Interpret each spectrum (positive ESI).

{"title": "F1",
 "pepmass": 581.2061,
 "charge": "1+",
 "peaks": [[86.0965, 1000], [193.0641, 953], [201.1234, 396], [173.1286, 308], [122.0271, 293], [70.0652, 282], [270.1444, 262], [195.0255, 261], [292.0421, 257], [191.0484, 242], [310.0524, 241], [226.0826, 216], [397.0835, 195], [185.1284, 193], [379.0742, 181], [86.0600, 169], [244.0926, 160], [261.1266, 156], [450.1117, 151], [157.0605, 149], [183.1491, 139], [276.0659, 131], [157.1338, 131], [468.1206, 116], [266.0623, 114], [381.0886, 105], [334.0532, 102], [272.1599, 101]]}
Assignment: C21H37N6O9S2+; most likely C21H36N6O9S2 as [M+H]+. No structure assigned. Class: Polypeptides. It comes off at 2.7 min.
Peak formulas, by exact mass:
- 70.0652 = C4H8N+
- 86.0600 = C4H8NO+
- 86.0965 = C5H12N+
- 122.0271 = C3H8NO2S+
- 157.0605 = C6H9N2O3+
- 157.1338 = C8H17N2O+
- 173.1286 = C8H17N2O2+
- 183.1491 = C10H19N2O+
- 185.1284 = C9H17N2O2+
- 201.1234 = C9H17N2O3+
- 226.0826 = C9H12N3O4+
- 244.0926 = C9H14N3O5+
- 270.1444 = C12H20N3O4+
- 272.1599 = C12H22N3O4+
- 334.0532 = C11H16N3O5S2+
- 379.0742 = C12H19N4O6S2+
- 381.0886 = C12H21N4O6S2+
- 397.0835 = C12H21N4O7S2+
- 450.1117 = C15H24N5O7S2+
- 468.1206 = C15H26N5O8S2+
Possible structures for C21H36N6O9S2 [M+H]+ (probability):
- CC(C)CC1NC(=O)C(CO)NC(=O)C(CO)NC(=O)C(N)CSSCC(C(=O)O)NC(=O)C(C)NC1=O (in silico), p=0.11
- not listed, p=0.89

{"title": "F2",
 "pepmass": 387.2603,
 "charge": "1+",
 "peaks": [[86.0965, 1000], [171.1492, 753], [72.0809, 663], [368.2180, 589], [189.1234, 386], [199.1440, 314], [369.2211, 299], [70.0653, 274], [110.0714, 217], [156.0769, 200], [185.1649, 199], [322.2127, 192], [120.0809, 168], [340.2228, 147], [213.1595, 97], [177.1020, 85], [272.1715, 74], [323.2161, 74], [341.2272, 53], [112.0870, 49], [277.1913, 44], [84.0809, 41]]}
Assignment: C18H35N4O5+; most likely C18H34N4O5 as [M+H]+. No structure assigned. It comes off at 2.9 min.
Peak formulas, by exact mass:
- 70.0653 = C4H8N+
- 72.0809 = C4H10N+
- 84.0809 = C5H10N+
- 86.0965 = C5H12N+
- 110.0714 = C5H8N3+
- 112.0870 = C5H10N3+
- 120.0809 = C8H10N+
- 156.0769 = C6H10N3O2+
- 171.1492 = C9H19N2O+
- 177.1020 = C10H13N2O+
- 185.1649 = C10H21N2O+
- 189.1234 = C8H17N2O3+
- 199.1440 = C10H19N2O2+
- 213.1595 = C11H21N2O2+
- 277.1913 = C16H25N2O2+
- 322.2127 = C17H28N3O3+ (loss of CH7NO2)
- 340.2228 = C17H30N3O4+ (loss of CH5NO)

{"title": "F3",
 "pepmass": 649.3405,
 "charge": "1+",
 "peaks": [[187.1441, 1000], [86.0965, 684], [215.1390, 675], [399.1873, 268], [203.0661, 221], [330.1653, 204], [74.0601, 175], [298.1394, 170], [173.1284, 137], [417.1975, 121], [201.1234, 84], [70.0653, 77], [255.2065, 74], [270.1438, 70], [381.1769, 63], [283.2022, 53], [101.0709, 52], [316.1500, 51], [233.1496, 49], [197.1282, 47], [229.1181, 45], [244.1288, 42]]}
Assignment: C27H49N6O12+; most likely C27H48N6O12 as [M+H]+. No structure assigned. It comes off at 2.9 min.
Peak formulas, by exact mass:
- 70.0653 = C4H8N+
- 74.0601 = C3H8NO+
- 86.0965 = C5H12N+
- 101.0709 = C4H9N2O+
- 173.1284 = C8H17N2O2+
- 187.1441 = C9H19N2O2+
- 197.1282 = C10H17N2O2+
- 201.1234 = C9H17N2O3+
- 203.0661 = C7H11N2O5+
- 215.1390 = C10H19N2O3+
- 229.1181 = C10H17N2O4+
- 233.1496 = C10H21N2O4+
- 244.1288 = C10H18N3O4+
- 255.2065 = C14H27N2O2+
- 283.2022 = C15H27N2O3+
- 298.1394 = C13H20N3O5+
- 316.1500 = C13H22N3O6+
- 330.1653 = C14H24N3O6+
- 381.1769 = C17H25N4O6+

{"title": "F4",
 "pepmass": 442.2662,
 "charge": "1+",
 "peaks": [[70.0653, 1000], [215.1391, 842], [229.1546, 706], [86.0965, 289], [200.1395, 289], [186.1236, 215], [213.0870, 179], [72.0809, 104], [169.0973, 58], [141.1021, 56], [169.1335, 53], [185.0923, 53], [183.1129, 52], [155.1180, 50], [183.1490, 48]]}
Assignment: C20H36N5O6+; most likely C20H35N5O6 as [M+H]+. No structure assigned. It comes off at 3.1 min.
Peak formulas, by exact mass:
- 70.0653 = C4H8N+
- 72.0809 = C4H10N+
- 86.0965 = C5H12N+
- 141.1021 = C7H13N2O+
- 155.1180 = C8H15N2O+
- 169.0973 = C8H13N2O2+
- 169.1335 = C9H17N2O+
- 183.1129 = C9H15N2O2+
- 183.1490 = C10H19N2O+
- 185.0923 = C8H13N2O3+
- 186.1236 = C8H16N3O2+
- 200.1395 = C9H18N3O2+
- 213.0870 = C9H13N2O4+
- 215.1391 = C10H19N2O3+
- 229.1546 = C11H21N2O3+
Possible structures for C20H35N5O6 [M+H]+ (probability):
- CCC(C)C(NC(=O)C1CCCN1C(=O)C(NC(=O)C(N)CC(N)=O)C(C)C)C(=O)O (in silico), p=0.10
- CC(C)CC(NC(=O)C1CCCN1C(=O)C(NC(=O)C(N)CC(N)=O)C(C)C)C(=O)O (in silico), p=0.05
- not listed, p=0.85

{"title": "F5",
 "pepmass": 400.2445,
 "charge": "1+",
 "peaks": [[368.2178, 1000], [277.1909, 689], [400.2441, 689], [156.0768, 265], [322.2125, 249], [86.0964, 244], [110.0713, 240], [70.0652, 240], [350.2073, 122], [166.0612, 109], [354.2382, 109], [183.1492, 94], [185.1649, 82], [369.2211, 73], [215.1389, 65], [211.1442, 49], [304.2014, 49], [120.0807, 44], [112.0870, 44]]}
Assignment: Best ion formula, uncertain: C19H34N3O6+. It comes off at 3.1 min.
Peak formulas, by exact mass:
- 70.0652 = C4H8N+
- 86.0964 = C5H12N+
- 110.0713 = C5H8N3+
- 112.0870 = C5H10N3+
- 120.0807 = C8H10N+
- 156.0768 = C6H10N3O2+
- 166.0612 = C7H8N3O2+
- 183.1492 = C10H19N2O+
- 185.1649 = C10H21N2O+
- 211.1442 = C11H19N2O2+
- 215.1389 = C10H19N2O3+
- 277.1909 = C16H25N2O2+
- 304.2014 = C17H26N3O2+ (loss of C2H8O4)
- 322.2125 = C17H28N3O3+ (loss of C2H6O3)
- 350.2073 = C18H28N3O4+ (loss of CH6O2)
- 354.2382 = C18H32N3O4+ (loss of CH2O2)
- 368.2178 = C18H30N3O5+ (loss of CH4O)
- 400.2441 = C19H34N3O6+ precursor

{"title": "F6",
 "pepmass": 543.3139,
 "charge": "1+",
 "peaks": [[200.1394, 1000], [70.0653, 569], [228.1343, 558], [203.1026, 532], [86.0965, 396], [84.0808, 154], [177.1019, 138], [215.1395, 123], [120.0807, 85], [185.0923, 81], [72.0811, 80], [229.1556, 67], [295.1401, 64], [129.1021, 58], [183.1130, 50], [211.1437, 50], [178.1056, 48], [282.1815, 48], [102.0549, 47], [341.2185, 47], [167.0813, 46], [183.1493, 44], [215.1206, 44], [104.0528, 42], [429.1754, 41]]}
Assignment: C24H43N6O8+; most likely C24H42N6O8 as [M+H]+. No structure assigned. Class: Polypeptides. It comes off at 3.1 min.
Peak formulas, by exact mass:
- 70.0653 = C4H8N+
- 72.0811 = C4H10N+
- 84.0808 = C5H10N+
- 86.0965 = C5H12N+
- 102.0549 = C4H8NO2+
- 120.0807 = C8H10N+
- 129.1021 = C6H13N2O+
- 167.0813 = C8H11N2O2+
- 177.1019 = C10H13N2O+
- 183.1130 = C9H15N2O2+
- 183.1493 = C10H19N2O+
- 185.0923 = C8H13N2O3+
- 200.1394 = C9H18N3O2+
- 203.1026 = C8H15N2O4+
- 211.1437 = C11H19N2O2+
- 215.1395 = C10H19N2O3+
- 228.1343 = C10H18N3O3+
- 229.1556 = C11H21N2O3+
- 282.1815 = C14H24N3O3+
- 295.1401 = C13H19N4O4+
- 341.2185 = C16H29N4O4+

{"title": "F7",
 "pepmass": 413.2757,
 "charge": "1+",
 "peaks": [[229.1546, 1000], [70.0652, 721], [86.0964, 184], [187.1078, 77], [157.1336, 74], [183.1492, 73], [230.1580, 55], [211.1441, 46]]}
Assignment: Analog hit: diprotin A | CCC(C)C(N)C(=O)N1CCCC1C(=O)NC(C(=O)O)C(C)CC | [M+H]+ | delta +71.0371 | +C3H5NO. Likely C20H36N4O5, observed as [M+H]+. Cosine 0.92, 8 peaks. It comes off at 3.2 min.
Peak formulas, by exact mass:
- 70.0652 = C4H8N+
- 86.0964 = C5H12N+
- 157.1336 = C8H17N2O+
- 183.1492 = C10H19N2O+
- 187.1078 = C8H15N2O3+
- 211.1441 = C11H19N2O2+
- 229.1546 = C11H21N2O3+

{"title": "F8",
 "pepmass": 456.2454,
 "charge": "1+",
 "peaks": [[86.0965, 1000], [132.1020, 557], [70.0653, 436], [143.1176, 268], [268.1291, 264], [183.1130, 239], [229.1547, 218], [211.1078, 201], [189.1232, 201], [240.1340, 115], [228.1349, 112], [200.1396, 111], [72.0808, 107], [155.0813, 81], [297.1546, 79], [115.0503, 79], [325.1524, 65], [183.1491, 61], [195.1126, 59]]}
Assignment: The ion is C20H34N5O7+. It comes off at 3.4 min.
Peak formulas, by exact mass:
- 70.0653 = C4H8N+
- 72.0808 = C4H10N+
- 86.0965 = C5H12N+
- 115.0503 = C4H7N2O2+
- 132.1020 = C6H14NO2+
- 143.1176 = C7H15N2O+
- 155.0813 = C7H11N2O2+
- 183.1130 = C9H15N2O2+
- 183.1491 = C10H19N2O+
- 189.1232 = C8H17N2O3+
- 195.1126 = C10H15N2O2+
- 200.1396 = C9H18N3O2+
- 211.1078 = C10H15N2O3+
- 228.1349 = C10H18N3O3+
- 229.1547 = C11H21N2O3+
- 240.1340 = C11H18N3O3+
- 268.1291 = C12H18N3O4+

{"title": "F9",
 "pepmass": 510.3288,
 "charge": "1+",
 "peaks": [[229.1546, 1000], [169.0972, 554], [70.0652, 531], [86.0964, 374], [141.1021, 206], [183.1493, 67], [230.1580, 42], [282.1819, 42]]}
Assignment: C25H44N5O6+; most likely C25H43N5O6 as [M+H]+. No structure assigned. It comes off at 3.5 min.
Peak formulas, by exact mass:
- 70.0652 = C4H8N+
- 86.0964 = C5H12N+
- 141.1021 = C7H13N2O+
- 169.0972 = C8H13N2O2+
- 183.1493 = C10H19N2O+
- 229.1546 = C11H21N2O3+
- 282.1819 = C14H24N3O3+

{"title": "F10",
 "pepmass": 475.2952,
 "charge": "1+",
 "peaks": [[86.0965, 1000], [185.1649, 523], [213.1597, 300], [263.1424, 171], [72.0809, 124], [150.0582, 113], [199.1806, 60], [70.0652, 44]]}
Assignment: C22H43N4O5S+; most likely C22H42N4O5S as [M+H]+. No structure assigned. It comes off at 3.5 min.
Peak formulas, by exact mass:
- 70.0652 = C4H8N+
- 72.0809 = C4H10N+
- 86.0965 = C5H12N+
- 150.0582 = C5H12NO2S+
- 185.1649 = C10H21N2O+
- 199.1806 = C11H23N2O+
- 213.1597 = C11H21N2O2+
- 263.1424 = C11H23N2O3S+

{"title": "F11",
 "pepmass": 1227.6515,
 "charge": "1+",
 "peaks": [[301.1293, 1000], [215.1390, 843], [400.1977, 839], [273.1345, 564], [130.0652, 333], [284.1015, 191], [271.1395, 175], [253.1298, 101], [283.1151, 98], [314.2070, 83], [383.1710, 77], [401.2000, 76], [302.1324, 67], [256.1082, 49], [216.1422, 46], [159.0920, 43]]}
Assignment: C60H87N14O14+; most likely C30H43N7O7 as [2M+H]+. No structure assigned. This ion alone may not settle the call. It comes off at 3.6 min.
Peak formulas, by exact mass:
- 130.0652 = C9H8N+
- 159.0920 = C10H11N2+
- 215.1390 = C10H19N2O3+
- 253.1298 = C11H17N4O3+
- 256.1082 = C14H14N3O2+
- 273.1345 = C14H17N4O2+
- 283.1151 = C10H15N6O4+
- 284.1015 = C13H12N6O2+•
- 301.1293 = C15H17N4O3+
- 314.2070 = C15H28N3O4+

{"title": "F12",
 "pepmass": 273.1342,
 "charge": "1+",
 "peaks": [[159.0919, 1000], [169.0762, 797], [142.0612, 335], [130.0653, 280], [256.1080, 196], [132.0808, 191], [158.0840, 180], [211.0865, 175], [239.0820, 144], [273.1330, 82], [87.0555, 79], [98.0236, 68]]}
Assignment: Best ion formula, uncertain: C14H17N4O2+. May be an in-source fragment. It comes off at 3.6 min.
Peak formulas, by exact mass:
- 87.0555 = C3H7N2O+
- 98.0236 = C4H4NO2+
- 130.0653 = C9H8N+
- 132.0808 = C9H10N+
- 142.0612 = C5H8N3O2+
- 158.0840 = C10H10N2+•
- 159.0919 = C10H11N2+
- 169.0762 = C11H9N2+
- 211.0865 = C13H11N2O+ (loss of CH6N2O)
- 256.1080 = C14H14N3O2+ (loss of NH3)
- 273.1330 = C14H17N4O2+ precursor

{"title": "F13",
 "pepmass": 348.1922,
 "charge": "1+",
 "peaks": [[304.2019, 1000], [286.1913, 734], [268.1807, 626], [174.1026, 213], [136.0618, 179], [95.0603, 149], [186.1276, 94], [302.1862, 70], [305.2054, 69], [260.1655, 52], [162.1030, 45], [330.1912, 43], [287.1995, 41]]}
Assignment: Ion C18H26N3O4+; neutral C18H25N3O4, RDBE 8; structure open. It comes off at 3.6 min.
Peak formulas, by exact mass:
- 95.0603 = C5H7N2+
- 162.1030 = C9H12N3+
- 174.1026 = C10H12N3+
- 186.1276 = C13H16N+
- 260.1655 = C16H22NO2+ (loss of C2H4N2O2)
- 268.1807 = C17H22N3+ (loss of CH4O4)
- 286.1913 = C17H24N3O+ (loss of CH2O3)
- 302.1862 = C17H24N3O2+ (loss of CH2O2)
- 304.2019 = C17H26N3O2+ (loss of CO2)

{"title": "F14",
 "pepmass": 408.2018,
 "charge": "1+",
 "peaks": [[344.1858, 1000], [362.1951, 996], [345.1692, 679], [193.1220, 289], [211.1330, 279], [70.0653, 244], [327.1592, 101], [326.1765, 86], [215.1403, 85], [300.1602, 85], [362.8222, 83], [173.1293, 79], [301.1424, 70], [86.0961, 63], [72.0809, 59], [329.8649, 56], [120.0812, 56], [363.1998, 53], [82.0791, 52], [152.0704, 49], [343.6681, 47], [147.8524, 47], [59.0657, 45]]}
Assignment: C21H30NO7+; most likely C21H29NO7 as [M+H]+. No structure assigned. It comes off at 3.8 min.
Peak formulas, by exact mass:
- 70.0653 = C4H8N+
- 72.0809 = C4H10N+
- 86.0961 = C5H12N+
- 120.0812 = C8H10N+
- 152.0704 = C8H10NO2+
- 193.1220 = C12H17O2+
- 211.1330 = C12H19O3+
- 300.1602 = C18H22NO3+
- 327.1592 = C20H23O4+ (loss of CH7NO3)
- 344.1858 = C20H26NO4+ (loss of CH2O2 + H2O)
- 345.1692 = C20H25O5+ (loss of CH5NO2)
- 362.1951 = C20H28NO5+ (loss of CH2O2)

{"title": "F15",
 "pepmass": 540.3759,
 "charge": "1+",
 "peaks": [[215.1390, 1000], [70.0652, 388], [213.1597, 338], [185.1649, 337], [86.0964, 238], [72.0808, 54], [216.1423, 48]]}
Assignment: C27H50N5O6+; most likely C27H49N5O6 as [M+H]+. No structure assigned. Class: Polypeptides. It comes off at 3.8 min.
Peak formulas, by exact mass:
- 70.0652 = C4H8N+
- 72.0808 = C4H10N+
- 86.0964 = C5H12N+
- 185.1649 = C10H21N2O+
- 213.1597 = C11H21N2O2+
- 215.1390 = C10H19N2O3+

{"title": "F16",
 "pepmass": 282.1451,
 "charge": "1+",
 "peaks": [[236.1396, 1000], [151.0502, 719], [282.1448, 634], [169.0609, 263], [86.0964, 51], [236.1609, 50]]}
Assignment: C13H20N3O4+; most likely C13H19N3O4 as [M+H]+. No structure assigned. Class: Carboxylic acids and derivatives. It comes off at 4.1 min.
Peak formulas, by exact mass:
- 86.0964 = C5H12N+
- 151.0502 = C7H7N2O2+
- 169.0609 = C7H9N2O3+
- 236.1396 = C12H18N3O2+ (loss of CH2O2)
- 282.1448 = C13H20N3O4+ precursor
Possible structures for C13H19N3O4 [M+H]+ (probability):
- CCC(C)C(NC(=O)c1cc(N)cc(N)c1O)C(=O)O (in silico), p=0.12
- not listed, p=0.88

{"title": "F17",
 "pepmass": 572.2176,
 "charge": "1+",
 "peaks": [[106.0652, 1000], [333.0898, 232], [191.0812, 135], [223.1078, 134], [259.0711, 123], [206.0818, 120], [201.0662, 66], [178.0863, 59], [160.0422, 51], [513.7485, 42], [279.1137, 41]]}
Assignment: C27H34N5O7S+; most likely C27H33N5O7S as [M+H]+. No structure assigned. It comes off at 4.1 min.
Peak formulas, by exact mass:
- 106.0652 = C7H8N+
- 160.0422 = C6H10NO2S+
- 178.0863 = C10H12NO2+
- 191.0812 = C10H11N2O2+
- 206.0818 = C11H12NO3+
- 223.1078 = C11H15N2O3+
- 333.0898 = C16H17N2O4S+

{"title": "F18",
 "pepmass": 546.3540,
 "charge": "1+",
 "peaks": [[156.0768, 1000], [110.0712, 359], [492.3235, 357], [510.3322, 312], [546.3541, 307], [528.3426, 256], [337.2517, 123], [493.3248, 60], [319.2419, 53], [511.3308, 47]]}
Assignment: C30H48N3O6+; most likely C30H47N3O6 as [M+H]+. No structure assigned. It comes off at 4.2 min.
Peak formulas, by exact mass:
- 110.0712 = C5H8N3+
- 156.0768 = C6H10N3O2+
- 319.2419 = C24H31+
- 492.3235 = C30H42N3O3+ (loss of 3 H2O)
- 510.3322 = C30H44N3O4+ (loss of 2 H2O)
- 528.3426 = C30H46N3O5+ (loss of H2O)
- 546.3541 = C30H48N3O6+ precursor
Possible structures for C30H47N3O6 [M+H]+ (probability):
- His-CA, CC(CCC(=O)NC(Cc1cnc[nH]1)C(=O)O)C1CCC2C3C(O)CC4CC(O)CCC4(C)C3CC(O)C12C, p=0.14
- His-bMCA, CC(CCC(=O)NC(Cc1cnc[nH]1)C(=O)O)C1CCC2C3C(O)C(O)C4CC(O)CCC4(C)C3CCC12C (in silico), p=0.08
- not listed, p=0.78

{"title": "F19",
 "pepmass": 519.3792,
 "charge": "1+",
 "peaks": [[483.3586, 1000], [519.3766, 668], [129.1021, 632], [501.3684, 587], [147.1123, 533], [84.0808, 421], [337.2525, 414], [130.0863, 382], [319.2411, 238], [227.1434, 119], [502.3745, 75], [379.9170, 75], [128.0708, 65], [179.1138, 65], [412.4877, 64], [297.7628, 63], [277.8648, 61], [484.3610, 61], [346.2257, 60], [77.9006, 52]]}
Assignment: The ion is C30H51N2O5+. It comes off at 4.3 min.
Peak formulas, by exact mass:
- 84.0808 = C5H10N+
- 128.0708 = C6H10NO2+
- 129.1021 = C6H13N2O+
- 130.0863 = C6H12NO2+
- 147.1123 = C6H15N2O2+
- 227.1434 = C16H19O+
- 483.3586 = C30H47N2O3+ (loss of 2 H2O)
- 501.3684 = C30H49N2O4+ (loss of H2O)
- 519.3766 = C30H51N2O5+ precursor

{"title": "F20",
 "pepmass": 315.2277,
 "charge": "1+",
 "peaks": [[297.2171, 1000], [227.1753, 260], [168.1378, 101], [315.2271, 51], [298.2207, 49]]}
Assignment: C16H31N2O4+; most likely C16H30N2O4 as [M+H]+. No structure assigned. It comes off at 4.5 min.
Peak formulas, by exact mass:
- 168.1378 = C10H18NO+
- 227.1753 = C12H23N2O2+ (loss of C4H8O2)
- 297.2171 = C16H29N2O3+ (loss of H2O)
- 315.2271 = C16H31N2O4+ precursor

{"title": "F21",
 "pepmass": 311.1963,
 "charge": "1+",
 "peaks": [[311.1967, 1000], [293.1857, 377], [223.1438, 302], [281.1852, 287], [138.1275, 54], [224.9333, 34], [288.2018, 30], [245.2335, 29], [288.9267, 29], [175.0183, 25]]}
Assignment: C16H27N2O4+; most likely C16H26N2O4 as [M+H]+. No structure assigned. It comes off at 4.7 min.
Peak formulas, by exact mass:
- 138.1275 = C9H16N+
- 223.1438 = C12H19N2O2+ (loss of C4H8O2)
- 281.1852 = C15H25N2O3+ (loss of CH2O)
- 293.1857 = C16H25N2O3+ (loss of H2O)
- 311.1967 = C16H27N2O4+ precursor

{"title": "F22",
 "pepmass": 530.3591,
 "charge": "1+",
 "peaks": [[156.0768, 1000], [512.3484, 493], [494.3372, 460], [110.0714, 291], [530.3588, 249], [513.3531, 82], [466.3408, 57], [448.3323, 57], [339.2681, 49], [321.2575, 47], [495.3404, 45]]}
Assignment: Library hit: His-DCA; C30H47N3O5; [M+H]+; OC(=O)C(Cc1c[nH]cn1)NC(=O)CCC(C)C1CCC2C3CCC4CC(O)CCC4(C)C3CC(O)C12C. The spectrum does not separate it from His-HDCA (CC(CCC(=O)NC(Cc1c[nH]cn1)C(=O)O)C1CCC2C3CC(O)C4CC(O)CCC4(C)C3CCC12C). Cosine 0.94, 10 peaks. It comes off at 4.7 min.
Peak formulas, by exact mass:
- 110.0714 = C5H8N3+
- 156.0768 = C6H10N3O2+
- 321.2575 = C24H33+
- 339.2681 = C24H35O+
- 448.3323 = C29H42N3O+ (loss of CH6O4)
- 494.3372 = C30H44N3O3+ (loss of 2 H2O)
- 512.3484 = C30H46N3O4+ (loss of H2O)
- 530.3588 = C30H48N3O5+ precursor

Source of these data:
Study organism: Mammalia
MS platform: Q Exactive
Method: LC-MS/MS, Q Exactive, DDA
Material: in vitro digested food
Extract: 50% methanol
Project: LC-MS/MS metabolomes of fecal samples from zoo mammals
Keywords: Feces
